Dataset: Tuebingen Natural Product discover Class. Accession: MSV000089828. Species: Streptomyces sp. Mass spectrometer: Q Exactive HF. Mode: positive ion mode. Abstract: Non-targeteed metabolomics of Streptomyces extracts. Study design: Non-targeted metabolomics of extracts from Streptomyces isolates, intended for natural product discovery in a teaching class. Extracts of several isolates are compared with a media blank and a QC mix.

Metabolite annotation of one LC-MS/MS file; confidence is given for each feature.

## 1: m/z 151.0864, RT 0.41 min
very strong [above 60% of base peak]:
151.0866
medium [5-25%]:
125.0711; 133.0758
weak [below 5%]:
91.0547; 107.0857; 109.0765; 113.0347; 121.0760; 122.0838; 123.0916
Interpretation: The ion is C8H11N2O+.
Peak formulas, by exact mass: m/z 91.0547 C7H7+ (loss of CH4N2O); m/z 109.0765 C6H9N2+ (loss of C2H2O); m/z 121.0760 C7H9N2+ (loss of CH2O); m/z 122.0838 C7H10N2+•; m/z 123.0916 C7H11N2+ (loss of CO); m/z 125.0711 C6H9N2O+ (loss of C2H2); m/z 133.0758 C8H9N2+ (loss of H2O); m/z 151.0866 precursor

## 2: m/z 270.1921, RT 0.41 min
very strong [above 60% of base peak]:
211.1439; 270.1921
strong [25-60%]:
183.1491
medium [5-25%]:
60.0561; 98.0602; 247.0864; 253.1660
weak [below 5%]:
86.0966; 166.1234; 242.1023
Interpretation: Ion C12H24N5O2+, likely [M+H]+ of C12H23N5O2; structure open. Likely class: Carboxylic acids and derivatives.
Chance of each structure for C12H23N5O2 [M+H]+: cyclo(L-Leu-Arg), CC(C)CC1NC(=O)C(CCCNC(=N)N)NC1=O (0.44); CCC(C)C1NC(=O)C(CCCNC(=N)N)NC1=O (in silico) (0.07); not listed (0.49)
Peak formulas, by exact mass: m/z 86.0966 C5H12N+; m/z 98.0602 C5H8NO+; m/z 183.1491 C10H19N2O+ (loss of C2H5N3O); m/z 211.1439 C11H19N2O2+ (loss of CH5N3); m/z 253.1660 C12H21N4O2+ (loss of NH3); m/z 270.1921 precursor

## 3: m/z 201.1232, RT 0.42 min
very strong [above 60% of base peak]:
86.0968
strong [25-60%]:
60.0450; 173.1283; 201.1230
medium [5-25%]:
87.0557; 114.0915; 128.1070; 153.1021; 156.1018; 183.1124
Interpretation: Ion C9H17N2O3+, likely [M+H]+ of C9H16N2O3; structure open. Likely class: Carboxylic acids and derivatives.
Chance of each structure: CC(C)CC1N=C(O)C(CO)N=C1O as [M+H]+ (0.30); Cyclo-(Ile-Ser), CCC(C)C1NC(=O)C(CO)NC1=O as [M+H]+ (0.14); Serylleucine, CC(C)CC(NC(=O)C(N)CO)C(=O)O as [M+H-H2O]+ (0.05); not listed (0.51)
Peak formulas, by exact mass: m/z 60.0450 C2H6NO+; m/z 86.0968 C5H12N+; m/z 87.0557 C3H7N2O+; m/z 114.0915 C6H12NO+ (loss of C3H5NO2); m/z 128.1070 C7H14NO+ (loss of C2H3NO2); m/z 153.1021 C8H13N2O+ (loss of CH4O2); m/z 156.1018 C8H14NO2+ (loss of CH3NO); m/z 173.1283 C8H17N2O2+ (loss of CO); m/z 183.1124 C9H15N2O2+ (loss of H2O); m/z 201.1230 precursor

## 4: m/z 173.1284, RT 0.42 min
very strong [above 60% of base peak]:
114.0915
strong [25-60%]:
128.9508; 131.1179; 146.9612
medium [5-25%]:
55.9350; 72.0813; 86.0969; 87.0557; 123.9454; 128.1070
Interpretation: Ion C8H17N2O2+, likely [M+H]+ of C8H16N2O2; structure open. Likely class: Carboxylic acids and derivatives.
Chance of each structure for C8H16N2O2 [M+H]+: N-(4-acetamidobutyl)acetamide, CC(=O)NCCCCNC(C)=O (0.30); not listed (0.70)
Peak formulas, by exact mass: m/z 72.0813 C4H10N+; m/z 86.0969 C5H12N+ (loss of C3H5NO2); m/z 87.0557 C3H7N2O+ (loss of C5H10O); m/z 114.0915 C6H12NO+ (loss of C2H5NO); m/z 128.1070 C7H14NO+ (loss of CH3NO); m/z 131.1179 C6H15N2O+ (loss of C2H2O)

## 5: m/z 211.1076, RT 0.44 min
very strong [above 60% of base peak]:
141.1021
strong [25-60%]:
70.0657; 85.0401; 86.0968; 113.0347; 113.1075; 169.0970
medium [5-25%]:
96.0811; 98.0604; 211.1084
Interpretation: The ion is C10H15N2O3+. Likely class: Carboxylic acids and derivatives.
Peak formulas, by exact mass: m/z 70.0657 C4H8N+; m/z 85.0401 C3H5N2O+; m/z 86.0968 C5H12N+; m/z 96.0811 C6H10N+; m/z 98.0604 C5H8NO+; m/z 113.0347 C4H5N2O2+ (loss of C6H10O); m/z 113.1075 C6H13N2+ (loss of C4H2O3); m/z 141.1021 C7H13N2O+ (loss of C3H2O2); m/z 169.0970 C8H13N2O2+ (loss of C2H2O); m/z 211.1084 precursor

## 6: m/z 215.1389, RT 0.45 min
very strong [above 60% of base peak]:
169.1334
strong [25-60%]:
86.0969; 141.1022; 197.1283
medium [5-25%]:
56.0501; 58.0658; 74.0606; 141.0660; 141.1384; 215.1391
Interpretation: Ion C10H19N2O3+, likely [M+H]+ of C10H18N2O3; structure open.
Chance of each structure for C10H18N2O3 [M+H]+: CC(C)CC1NC(=O)C(C(C)O)NC1=O (0.20); 3-butan-2-yl-6-(1-hydroxyethyl)piperazine-2,5-dione, CCC(C)C1NC(=O)C(C(C)O)NC1=O (in silico) (0.08); not listed (0.72)
Peak formulas, by exact mass: m/z 56.0501 C3H6N+; m/z 58.0658 C3H8N+; m/z 74.0606 C3H8NO+; m/z 86.0969 C5H12N+; m/z 141.0660 C6H9N2O2+ (loss of C4H10O); m/z 141.1022 C7H13N2O+ (loss of C3H6O2); m/z 141.1384 C8H17N2+ (loss of C2H2O3); m/z 169.1334 C9H17N2O+ (loss of CH2O2); m/z 197.1283 C10H17N2O2+ (loss of H2O); m/z 215.1391 precursor

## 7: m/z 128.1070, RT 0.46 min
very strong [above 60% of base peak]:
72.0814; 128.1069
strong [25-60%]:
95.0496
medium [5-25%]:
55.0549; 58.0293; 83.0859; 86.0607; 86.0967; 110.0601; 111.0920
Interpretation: The ion is C7H14NO+.
Peak formulas, by exact mass: m/z 55.0549 C4H7+ (loss of C3H7NO); m/z 58.0293 C2H4NO+ (loss of C5H10); m/z 72.0814 C4H10N+ (loss of C3H4O); m/z 83.0859 C6H11+ (loss of CH3NO); m/z 86.0607 C4H8NO+ (loss of C3H6); m/z 86.0967 C5H12N+ (loss of C2H2O); m/z 128.1069 precursor

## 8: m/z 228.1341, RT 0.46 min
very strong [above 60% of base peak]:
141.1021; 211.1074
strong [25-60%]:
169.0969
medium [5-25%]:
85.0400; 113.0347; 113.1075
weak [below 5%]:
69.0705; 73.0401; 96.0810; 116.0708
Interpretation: Ion C10H18N3O3+, likely [M+H]+ of C10H17N3O3; structure open. Likely class: Carboxylic acids and derivatives.
Chance of each structure for C10H17N3O3 [M+H]+: Cordycedipeptide A, CCC(C)C1NC(=O)C(CC(N)=O)NC1=O (0.39); CC(C)CC1NC(=O)C(CC(N)=O)NC1=O (0.20); not listed (0.41)
Peak formulas, by exact mass: m/z 85.0400 C3H5N2O+; m/z 113.0347 C4H5N2O2+; m/z 113.1075 C6H13N2+; m/z 141.1021 C7H13N2O+ (loss of C3H5NO2); m/z 169.0969 C8H13N2O2+ (loss of C2H5NO); m/z 211.1074 C10H15N2O3+ (loss of NH3)

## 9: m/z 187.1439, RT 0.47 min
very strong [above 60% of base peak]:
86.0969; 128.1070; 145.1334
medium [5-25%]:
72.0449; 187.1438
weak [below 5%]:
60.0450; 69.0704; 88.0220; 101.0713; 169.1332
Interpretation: Neutral formula C9H18N2O2 ([M+H]+); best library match N-(5-acetamidopentyl)acetamide, SMILES C(CCCNC(C)=O)CNC(C)=O. (Organic acids and derivatives / Carboxylic acids and derivatives).
Peak formulas, by exact mass: m/z 60.0450 C2H6NO+; m/z 69.0704 C5H9+; m/z 72.0449 C3H6NO+; m/z 86.0969 C5H12N+; m/z 128.1070 C7H14NO+ from *CCCCCNC(C)=O; m/z 145.1334 C7H17N2O+ (loss of C2H2O); m/z 169.1332 C9H17N2O+ (loss of H2O); m/z 187.1438 precursor

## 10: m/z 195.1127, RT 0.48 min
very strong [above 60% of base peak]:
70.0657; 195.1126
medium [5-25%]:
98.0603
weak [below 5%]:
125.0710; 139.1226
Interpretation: Ion C10H15N2O2+, likely [M+H]+ of C10H14N2O2; structure open.
Chance of each structure for C10H14N2O2 [M+H]+: O=C1C2CCCN2C(=O)C2CCCN12 (0.36); not listed (0.64)
Peak formulas, by exact mass: m/z 70.0657 C4H8N+; m/z 98.0603 C5H8NO+ (loss of C5H7NO); m/z 195.1126 precursor

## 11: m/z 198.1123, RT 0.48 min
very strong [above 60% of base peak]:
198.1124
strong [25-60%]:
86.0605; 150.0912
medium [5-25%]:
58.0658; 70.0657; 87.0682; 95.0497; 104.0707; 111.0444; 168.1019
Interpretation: The ion is C10H16NO3+.
Peak formulas, by exact mass: m/z 58.0658 C3H8N+; m/z 70.0657 C4H8N+; m/z 86.0605 C4H8NO+; m/z 95.0497 C6H7O+; m/z 104.0707 C4H10NO2+ (loss of C6H6O); m/z 111.0444 C6H7O2+ (loss of C4H9NO); m/z 150.0912 C9H12NO+ (loss of CH4O2); m/z 168.1019 C9H14NO2+ (loss of CH2O); m/z 198.1124 precursor

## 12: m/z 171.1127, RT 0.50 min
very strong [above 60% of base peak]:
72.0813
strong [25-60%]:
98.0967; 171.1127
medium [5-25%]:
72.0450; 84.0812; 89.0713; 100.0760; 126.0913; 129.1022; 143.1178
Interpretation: The ion is C8H15N2O2+. Likely class: Carboxylic acids and derivatives.
Peak formulas, by exact mass: m/z 72.0450 C3H6NO+ (loss of C5H9NO); m/z 72.0813 C4H10N+ (loss of C4H5NO2); m/z 84.0812 C5H10N+ (loss of C3H5NO2); m/z 89.0713 C3H9N2O+ (loss of C5H6O); m/z 98.0967 C6H12N+ (loss of C2H3NO2); m/z 100.0760 C5H10NO+ (loss of C3H5NO); m/z 126.0913 C7H12NO+ (loss of CH3NO); m/z 129.1022 C6H13N2O+ (loss of C2H2O); m/z 143.1178 C7H15N2O+ (loss of CO); m/z 171.1127 precursor

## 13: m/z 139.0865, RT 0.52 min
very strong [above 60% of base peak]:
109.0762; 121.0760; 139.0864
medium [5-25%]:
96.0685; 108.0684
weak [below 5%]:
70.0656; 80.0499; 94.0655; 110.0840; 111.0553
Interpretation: Ion C7H11N2O+, likely [M+H]+ of C7H10N2O; structure open.
Chance of each structure for C7H10N2O [M+H]+: 2-(3-methylpyrazin-2-yl)ethanol, Cc1nccnc1CCO (0.30); 2-(6-methylpyrazin-2-yl)ethanol, Cc1cncc(CCO)n1 (0.21); 2-(5-methylpyrazin-2-yl)ethanol, Cc1cnc(CCO)cn1 (0.05); 3-(2-methyl-1H-imidazol-5-yl)prop-2-en-1-ol, Cc1ncc(C=CCO)[nH]1 (0.03); not listed (0.41)
Peak formulas, by exact mass: m/z 94.0655 C6H8N+ (loss of CH3NO); m/z 109.0762 C6H9N2+ (loss of CH2O); m/z 121.0760 C7H9N2+ (loss of H2O); m/z 139.0864 precursor

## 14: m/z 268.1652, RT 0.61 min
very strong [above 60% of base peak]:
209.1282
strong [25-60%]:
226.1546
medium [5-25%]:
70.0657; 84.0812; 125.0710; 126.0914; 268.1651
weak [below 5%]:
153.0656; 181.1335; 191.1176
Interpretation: The ion is C13H22N3O3+. Likely class: Carboxylic acids and derivatives.
Peak formulas, by exact mass: m/z 70.0657 C4H8N+; m/z 84.0812 C5H10N+; m/z 125.0710 C6H9N2O+; m/z 126.0914 C7H12NO+; m/z 181.1335 C10H17N2O+ (loss of C3H5NO2); m/z 209.1282 C11H17N2O2+ (loss of C2H5NO); m/z 226.1546 C11H20N3O2+ (loss of C2H2O); m/z 268.1651 precursor

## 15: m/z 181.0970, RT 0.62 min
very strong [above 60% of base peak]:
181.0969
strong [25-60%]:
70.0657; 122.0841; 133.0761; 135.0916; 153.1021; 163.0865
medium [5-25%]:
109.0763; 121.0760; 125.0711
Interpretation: The ion is C9H13N2O2+.
Peak formulas, by exact mass: m/z 70.0657 C4H8N+; m/z 109.0763 C6H9N2+ (loss of C3H4O2); m/z 121.0760 C7H9N2+ (loss of C2H4O2); m/z 122.0841 C7H10N2+•; m/z 125.0711 C6H9N2O+ (loss of C3H4O); m/z 133.0761 C8H9N2+ (loss of CH4O2); m/z 135.0916 C8H11N2+ (loss of CH2O2); m/z 153.1021 C8H13N2O+ (loss of CO); m/z 163.0865 C9H11N2O+ (loss of H2O); m/z 181.0969 precursor

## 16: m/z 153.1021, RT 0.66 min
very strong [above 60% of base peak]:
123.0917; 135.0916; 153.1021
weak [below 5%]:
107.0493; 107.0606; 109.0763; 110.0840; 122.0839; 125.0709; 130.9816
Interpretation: The ion is C8H13N2O+.
Peak formulas, by exact mass: m/z 123.0917 C7H11N2+ (loss of CH2O); m/z 135.0916 C8H11N2+ (loss of H2O); m/z 153.1021 precursor

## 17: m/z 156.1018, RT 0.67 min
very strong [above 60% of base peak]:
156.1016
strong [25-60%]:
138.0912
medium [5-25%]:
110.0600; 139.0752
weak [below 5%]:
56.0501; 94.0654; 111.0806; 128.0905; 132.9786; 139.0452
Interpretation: The ion is C8H14NO2+.
Peak formulas, by exact mass: m/z 56.0501 C3H6N+; m/z 94.0654 C6H8N+ (loss of C2H6O2); m/z 110.0600 C6H8NO+ (loss of C2H6O); m/z 111.0806 C7H11O+ (loss of CH3NO); m/z 138.0912 C8H12NO+ (loss of H2O); m/z 139.0752 C8H11O2+ (loss of NH3); m/z 156.1016 precursor

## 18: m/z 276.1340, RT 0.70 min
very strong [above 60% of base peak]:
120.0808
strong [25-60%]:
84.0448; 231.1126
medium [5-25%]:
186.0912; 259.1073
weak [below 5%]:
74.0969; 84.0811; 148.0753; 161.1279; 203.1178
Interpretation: The ion is C14H18N3O3+. Likely class: Carboxylic acids and derivatives.
Chance of each structure for C14H17N3O3 [M+H]+: Cyclo(S-Phe-S-Gln), NC(=O)CCC1NC(=O)C(Cc2ccccc2)NC1=O (0.30); not listed (0.70)
Peak formulas, by exact mass: m/z 74.0969 C4H12N+; m/z 84.0448 C4H6NO+; m/z 120.0808 C8H10N+; m/z 186.0912 C12H12NO+ (loss of C2H6N2O2); m/z 231.1126 C13H15N2O2+ (loss of CH3NO); m/z 259.1073 C14H15N2O3+ (loss of NH3)

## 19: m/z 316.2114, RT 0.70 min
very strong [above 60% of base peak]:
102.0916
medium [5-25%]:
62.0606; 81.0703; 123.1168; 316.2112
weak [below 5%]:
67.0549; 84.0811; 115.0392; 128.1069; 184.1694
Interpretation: Ion C16H30NO5+, likely [M+H]+ of C16H29NO5; structure open. Likely class: Fatty Acyls.
Chance of each structure for C16H29NO5 [M+H]+: COC(=O)CCC(=O)OCCN1C(C)(C)CC(O)CC1(C)C (0.11); CC1(C)CC(OC(=O)CCCC(=O)O)CC(C)(C)N1CCO (in silico) (0.03); COC(=O)CCC(=O)OC1CC(C)(C)N(CCO)C(C)(C)C1 (in silico) (0.03); not listed (0.83)
Peak formulas, by exact mass: m/z 62.0606 C2H8NO+; m/z 81.0703 C6H9+; m/z 102.0916 C5H12NO+; m/z 115.0392 C5H7O3+; m/z 123.1168 C9H15+; m/z 128.1069 C7H14NO+; m/z 316.2112 precursor

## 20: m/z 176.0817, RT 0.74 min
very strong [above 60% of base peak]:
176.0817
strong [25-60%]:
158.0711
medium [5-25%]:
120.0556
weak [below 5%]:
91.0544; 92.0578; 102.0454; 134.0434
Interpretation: Ion C9H10N3O+, likely [M+H]+ of C9H9N3O; structure open.
Peak formulas, by exact mass: m/z 91.0544 C7H7+ (loss of C2H3N3O); m/z 120.0556 C6H6N3+ (loss of C3H4O); m/z 158.0711 C9H8N3+ (loss of H2O); m/z 176.0817 precursor

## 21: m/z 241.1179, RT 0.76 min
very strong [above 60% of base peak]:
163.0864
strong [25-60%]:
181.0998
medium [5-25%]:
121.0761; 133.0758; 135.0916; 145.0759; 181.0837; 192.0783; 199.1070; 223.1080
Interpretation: Ion C11H17N2O4+, likely [M+H]+ of C11H16N2O4; structure open.
Peak formulas, by exact mass: m/z 121.0761 C7H9N2+; m/z 133.0758 C8H9N2+; m/z 135.0916 C8H11N2+; m/z 145.0759 C9H9N2+ (loss of C2H8O4); m/z 163.0864 C9H11N2O+ (loss of C2H6O3); m/z 199.1070 C9H15N2O3+ (loss of C2H2O); m/z 223.1080 C11H15N2O3+ (loss of H2O)

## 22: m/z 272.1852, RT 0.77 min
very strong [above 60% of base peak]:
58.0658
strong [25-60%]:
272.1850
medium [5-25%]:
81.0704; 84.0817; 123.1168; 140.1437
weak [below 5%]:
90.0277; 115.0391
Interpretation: Ion C14H26NO4+, likely [M+H]+ of C14H25NO4; structure open. Likely class: Fatty Acyls.
Chance of each structure for C14H25NO4 [M+H]+: COC(=O)CCC(=O)OC1CC(C)(C)NC(C)(C)C1 (0.25); CC1(C)CC(OC(=O)CCCC(=O)O)CC(C)(C)N1 (0.23); CC(CC(=O)OC1CC(C)(C)NC(C)(C)C1)C(=O)O (0.04); not listed (0.48)
Peak formulas, by exact mass: m/z 58.0658 C3H8N+; m/z 81.0704 C6H9+; m/z 84.0817 C5H10N+; m/z 115.0391 C5H7O3+; m/z 123.1168 C9H15+; m/z 140.1437 C9H18N+; m/z 272.1850 precursor

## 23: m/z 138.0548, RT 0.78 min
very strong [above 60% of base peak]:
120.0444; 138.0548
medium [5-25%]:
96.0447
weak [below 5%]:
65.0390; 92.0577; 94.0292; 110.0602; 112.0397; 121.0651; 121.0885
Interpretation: The ion is C7H8NO2+.
Peak formulas, by exact mass: m/z 96.0447 C5H6NO+ (loss of C2H2O); m/z 120.0444 C7H6NO+ (loss of H2O); m/z 138.0548 precursor

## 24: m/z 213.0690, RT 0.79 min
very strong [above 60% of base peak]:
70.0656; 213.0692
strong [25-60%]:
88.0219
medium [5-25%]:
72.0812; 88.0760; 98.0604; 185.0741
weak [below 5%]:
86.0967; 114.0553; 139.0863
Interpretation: Ion C9H13N2O2S+, likely [M+H]+ of C9H12N2O2S; structure open. Likely class: Carboxylic acids and derivatives.
Chance of each structure: 5-thia-1,7-diazatricyclo[7.3.0.03,7]dodecane-2,8-dione, O=C1C2CSCN2C(=O)C2CCCN12 as [M+H]+ (0.45); C=CCC1N=C(O)C2CSCN2C1=O as [M+H]+ (in silico) (0.04); O=C(O)C1CCCN1C(=O)C1CSCN1 as [M+H-H2O]+ (0.04); not listed (0.47)
Peak formulas, by exact mass: m/z 70.0656 C4H8N+; m/z 72.0812 C4H10N+; m/z 88.0219 C3H6NS+; m/z 88.0760 C4H10NO+; m/z 98.0604 C5H8NO+; m/z 139.0863 C7H11N2O+ (loss of C2H2OS); m/z 185.0741 C8H13N2OS+ (loss of CO); m/z 213.0692 precursor

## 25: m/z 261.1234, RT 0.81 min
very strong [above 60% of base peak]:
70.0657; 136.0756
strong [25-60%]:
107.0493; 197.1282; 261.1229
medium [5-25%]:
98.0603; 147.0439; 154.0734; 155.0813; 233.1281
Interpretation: Putatively cyclo(tyrosyl-prolyl) (C14H16N2O3, [M+H]+): O=C1C(Cc2ccc(O)cc2)N=C(O)C2CCCN12. Compound class: Carboxylic acids and derivatives.
Peak formulas, by exact mass: m/z 70.0657 C4H8N+ pyrrolinium (proline/pyrrolidine immonium); m/z 98.0603 C5H8NO+; m/z 107.0493 C7H7O+ hydroxybenzyl; m/z 136.0756 C8H10NO+ tyrosine immonium; m/z 147.0439 C9H7O2+; m/z 154.0734 C7H10N2O2+•; m/z 155.0813 C7H11N2O2+ from *C1N=C(O)C2CCCN2C1=O; m/z 233.1281 C13H17N2O2+ (loss of CO); m/z 261.1229 precursor

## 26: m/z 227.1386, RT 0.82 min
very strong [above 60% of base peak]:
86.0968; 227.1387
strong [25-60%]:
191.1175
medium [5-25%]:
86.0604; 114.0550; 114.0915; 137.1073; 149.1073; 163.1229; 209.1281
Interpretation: Ion C11H19N2O3+, likely [M+H]+ of C11H18N2O3; structure open. Likely class: Carboxylic acids and derivatives.
Chance of each structure for C11H18N2O3 [M+H]+: CC(C)CC1NC(=O)C2C(O)CCN2C1=O (0.04); cyclo(2-Hydroxy-Pro-Leu), CC(C)CC1NC(=O)C2(O)CCCN2C1=O (0.03); CCC(C)C1NC(=O)C2C(O)CCN2C1=O (0.03); not listed (0.90)
Peak formulas, by exact mass: m/z 86.0604 C4H8NO+; m/z 86.0968 C5H12N+; m/z 114.0550 C5H8NO2+; m/z 114.0915 C6H12NO+; m/z 137.1073 C8H13N2+ (loss of C3H6O3); m/z 149.1073 C9H13N2+ (loss of C2H6O3); m/z 163.1229 C10H15N2+ (loss of CH2O2 + H2O); m/z 191.1175 C11H15N2O+ (loss of 2 H2O); m/z 209.1281 C11H17N2O2+ (loss of H2O); m/z 227.1387 precursor

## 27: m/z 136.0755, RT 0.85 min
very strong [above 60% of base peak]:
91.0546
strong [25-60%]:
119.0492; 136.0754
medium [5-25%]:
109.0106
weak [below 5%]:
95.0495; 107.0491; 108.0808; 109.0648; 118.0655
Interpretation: The ion is C8H10NO+. Possibly formed in the source.
Peak formulas, by exact mass: m/z 91.0546 C7H7+ (loss of CH3NO); m/z 119.0492 C8H7O+ (loss of NH3); m/z 136.0754 precursor

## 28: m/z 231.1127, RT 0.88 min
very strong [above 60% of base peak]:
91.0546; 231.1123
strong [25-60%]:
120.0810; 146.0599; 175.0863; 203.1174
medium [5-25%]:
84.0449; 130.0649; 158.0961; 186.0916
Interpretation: The ion is C13H15N2O2+.
Chance of each structure: 3-benzyl-6-(2-hydroxyethyl)piperazine-2,5-dione, O=C1NC(Cc2ccccc2)C(=O)NC1CCO as [M+H-H2O]+ (0.12); O=C1NC2CCC(=O)N2C1Cc1ccccc1 as [M+H]+ (0.06); not listed (0.82)
Peak formulas, by exact mass: m/z 84.0449 C4H6NO+; m/z 91.0546 C7H7+; m/z 120.0810 C8H10N+; m/z 130.0649 C9H8N+; m/z 146.0599 C9H8NO+ (loss of C4H7NO); m/z 158.0961 C11H12N+ (loss of C2H3NO2); m/z 175.0863 C10H11N2O+ (loss of C3H4O); m/z 186.0916 C12H12NO+ (loss of CH3NO); m/z 203.1174 C12H15N2O+ (loss of CO); m/z 231.1123 precursor

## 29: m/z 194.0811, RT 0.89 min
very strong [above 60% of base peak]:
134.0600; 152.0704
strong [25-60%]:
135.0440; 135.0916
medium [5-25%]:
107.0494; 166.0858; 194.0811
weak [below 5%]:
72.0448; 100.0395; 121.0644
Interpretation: Ion C10H12NO3+, likely [M+H]+ of C10H11NO3; structure open.
Chance of each structure for C10H11NO3 [M+H]+: N-[2-(4-Hydroxyphenyl)-2-oxoethyl]acetamide, CC(=O)NCC(=O)c1ccc(O)cc1 (0.19); N-acetyl-2-(4-hydroxyphenyl)acetamide, CC(=O)NC(=O)Cc1ccc(O)cc1 (0.03); not listed (0.78)
Peak formulas, by exact mass: m/z 107.0494 C7H7O+ (loss of C3H5NO2); m/z 121.0644 C8H9O+ (loss of C2H3NO2); m/z 134.0600 C8H8NO+ (loss of C2H4O2); m/z 135.0440 C8H7O2+ (loss of C2H5NO); m/z 152.0704 C8H10NO2+ (loss of C2H2O); m/z 166.0858 C9H12NO2+ (loss of CO); m/z 194.0811 precursor

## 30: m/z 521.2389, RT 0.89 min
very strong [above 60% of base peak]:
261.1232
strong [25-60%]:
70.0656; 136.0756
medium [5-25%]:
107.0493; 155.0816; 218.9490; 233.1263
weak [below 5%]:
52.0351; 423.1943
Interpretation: The ion is C28H33N4O6+. Likely class: Carboxylic acids and derivatives.
Peak formulas, by exact mass: m/z 70.0656 C4H8N+; m/z 107.0493 C7H7O+; m/z 136.0756 C8H10NO+; m/z 155.0816 C7H11N2O2+; m/z 261.1232 C14H17N2O3+

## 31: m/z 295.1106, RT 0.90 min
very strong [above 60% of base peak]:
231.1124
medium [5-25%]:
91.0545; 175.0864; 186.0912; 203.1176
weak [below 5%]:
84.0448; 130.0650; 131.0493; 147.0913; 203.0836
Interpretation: Ion C14H19N2O3S+, likely [M+H]+ of C14H18N2O3S; structure open. Likely class: Carboxylic acids and derivatives.
Peak formulas, by exact mass: m/z 91.0545 C7H7+; m/z 130.0650 C9H8N+; m/z 175.0864 C10H11N2O+; m/z 186.0912 C12H12NO+; m/z 203.1176 C12H15N2O+ (loss of C2H4O2S); m/z 231.1124 C13H15N2O2+ (loss of CH4OS)

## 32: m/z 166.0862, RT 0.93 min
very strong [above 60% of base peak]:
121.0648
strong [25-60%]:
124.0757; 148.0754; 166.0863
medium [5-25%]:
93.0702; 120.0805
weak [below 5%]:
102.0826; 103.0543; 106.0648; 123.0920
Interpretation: The ion is C9H12NO2+.
Peak formulas, by exact mass: m/z 93.0702 C7H9+ (loss of C2H3NO2); m/z 103.0543 C8H7+ (loss of CH5NO2); m/z 120.0805 C8H10N+ (loss of CH2O2); m/z 121.0648 C8H9O+ (loss of CH3NO); m/z 124.0757 C7H10NO+ (loss of C2H2O); m/z 148.0754 C9H10NO+ (loss of H2O); m/z 166.0863 precursor

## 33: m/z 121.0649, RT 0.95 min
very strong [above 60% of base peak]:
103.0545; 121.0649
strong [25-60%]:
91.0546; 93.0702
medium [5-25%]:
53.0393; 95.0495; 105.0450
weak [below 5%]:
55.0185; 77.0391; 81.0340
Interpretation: The ion is C8H9O+.
Peak formulas, by exact mass: m/z 53.0393 C4H5+ (loss of C4H4O); m/z 91.0546 C7H7+ (loss of CH2O); m/z 93.0702 C7H9+ (loss of CO); m/z 95.0495 C6H7O+ (loss of C2H2); m/z 103.0545 C8H7+ (loss of H2O); m/z 121.0649 precursor

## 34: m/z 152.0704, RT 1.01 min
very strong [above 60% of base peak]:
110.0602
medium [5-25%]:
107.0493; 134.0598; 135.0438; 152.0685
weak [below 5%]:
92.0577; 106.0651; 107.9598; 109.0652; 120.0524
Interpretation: The ion is C8H10NO2+.
Peak formulas, by exact mass: m/z 107.0493 C7H7O+ (loss of CH3NO); m/z 109.0652 C7H9O+ (loss of HNCO); m/z 110.0602 C6H8NO+ (loss of C2H2O); m/z 134.0598 C8H8NO+ (loss of H2O); m/z 135.0438 C8H7O2+ (loss of NH3)

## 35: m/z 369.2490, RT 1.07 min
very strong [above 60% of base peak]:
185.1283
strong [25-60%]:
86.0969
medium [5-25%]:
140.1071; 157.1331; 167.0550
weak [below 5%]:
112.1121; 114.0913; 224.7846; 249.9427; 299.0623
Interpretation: The ion is C18H33N4O4+. Likely class: Carboxylic acids and derivatives.
Peak formulas, by exact mass: m/z 86.0969 C5H12N+; m/z 140.1071 C8H14NO+; m/z 157.1331 C8H17N2O+; m/z 185.1283 C9H17N2O2+

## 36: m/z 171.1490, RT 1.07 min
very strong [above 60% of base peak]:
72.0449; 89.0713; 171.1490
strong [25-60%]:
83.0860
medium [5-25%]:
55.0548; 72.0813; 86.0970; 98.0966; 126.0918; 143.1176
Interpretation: Ion C9H19N2O+, likely [M+H]+ of C9H18N2O; structure open.
Chance of each structure for C9H18N2O [M+H]+: 3-Cyclohexyl-1,1-dimethylurea, CN(C)C(=O)NC1CCCCC1 (0.38); not listed (0.62)
Peak formulas, by exact mass: m/z 55.0548 C4H7+; m/z 72.0449 C3H6NO+ (loss of C6H13N); m/z 72.0813 C4H10N+ (loss of C5H9NO); m/z 83.0860 C6H11+ (loss of C3H8N2O); m/z 86.0970 C5H12N+ (loss of C4H7NO); m/z 89.0713 C3H9N2O+ (loss of C6H10); m/z 98.0966 C6H12N+ (loss of C3H7NO); m/z 126.0918 C7H12NO+ (loss of C2H7N); m/z 143.1176 C7H15N2O+ (loss of C2H4); m/z 171.1490 precursor

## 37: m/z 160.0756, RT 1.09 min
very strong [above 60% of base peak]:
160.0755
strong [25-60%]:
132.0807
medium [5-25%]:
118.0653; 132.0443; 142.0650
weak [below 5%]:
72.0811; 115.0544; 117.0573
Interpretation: The ion is C10H10NO+.
Peak formulas, by exact mass: m/z 115.0544 C9H7+ (loss of CH3NO); m/z 118.0653 C8H8N+ (loss of C2H2O); m/z 132.0443 C8H6NO+ (loss of C2H4); m/z 132.0807 C9H10N+ (loss of CO); m/z 142.0650 C10H8N+ (loss of H2O); m/z 160.0755 precursor

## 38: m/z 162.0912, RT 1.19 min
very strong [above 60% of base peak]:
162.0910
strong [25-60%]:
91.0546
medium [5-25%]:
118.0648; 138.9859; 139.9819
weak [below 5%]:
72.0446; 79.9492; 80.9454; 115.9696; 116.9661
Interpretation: The ion is C10H12NO+.
Chance of each structure for C10H13NO2 [M+H-H2O]+: 2-aminoethyl 2-phenylacetate, NCCOC(=O)Cc1ccccc1 (0.31); not listed (0.69)
Peak formulas, by exact mass: m/z 72.0446 C3H6NO+ (loss of C7H6); m/z 91.0546 C7H7+ (loss of C3H5NO); m/z 118.0648 C8H8N+ (loss of C2H4O); m/z 162.0910 precursor
